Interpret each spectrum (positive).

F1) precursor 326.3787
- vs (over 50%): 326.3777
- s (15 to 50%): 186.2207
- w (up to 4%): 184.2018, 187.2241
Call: [M]+ of C22H48N: Didecyl-dimethylammonium, CCCCCCCCCC[N+](C)(C)CCCCCCCCCC, or an isomer much like it. Class: Organonitrogen compounds. tR 9.1 min.
Assigned peaks: 186.2207 = C12H28N+; 326.3777 = precursor
Possible structures for C22H48N [M]+ (probability): Didecyl-dimethylammonium, CCCCCCCCCC[N+](C)(C)CCCCCCCCCC 96%; not listed 4%

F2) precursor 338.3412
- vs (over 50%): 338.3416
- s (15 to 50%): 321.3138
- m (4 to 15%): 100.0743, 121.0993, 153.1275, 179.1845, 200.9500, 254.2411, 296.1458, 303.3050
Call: Ion formula C22H44NO+; adduct and structure open. tR 11.5 min.
Assigned peaks: 153.1275 = C10H17O+; 303.3050 = C22H39+ (loss of H2O + NH3); 321.3138 = C22H41O+ (loss of NH3); 338.3416 = precursor

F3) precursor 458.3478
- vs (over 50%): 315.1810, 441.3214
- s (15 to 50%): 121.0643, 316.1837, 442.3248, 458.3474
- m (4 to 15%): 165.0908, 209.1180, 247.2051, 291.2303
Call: C25H48NO6+; most likely C25H44O6 as [M+NH4]+. No structure assigned. Class: Benzene and substituted derivatives. tR 8.6 min.
Assigned peaks: 121.0643 = C8H9O+; 165.0908 = C10H13O2+; 209.1180 = C12H17O3+; 247.2051 = C17H27O+; 315.1810 = C16H27O6+; 441.3214 = C25H45O6+ (loss of NH3); 458.3474 = precursor
Possible structures for C25H44O6 [M+NH4]+ (probability): CCCCCCC(C)(C)c1ccc(OCCOCCOCCOCCOCCO)cc1 50%; CCCCCCCCCc1ccc(OCCOCCOCCOCCOCCO)cc1 6%; CCC(C)CCC(CC)c1ccc(OCCOCCOCCOCCOCCO)cc1 4%; CCCCCC(C)(CC)c1ccc(OCCOCCOCCOCCOCCO)cc1 4%; not listed 36%

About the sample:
Organism listed for the study: Homo sapiens
Instrument: maXis
Study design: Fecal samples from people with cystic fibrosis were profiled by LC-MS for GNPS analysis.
Study: CF Fecal study
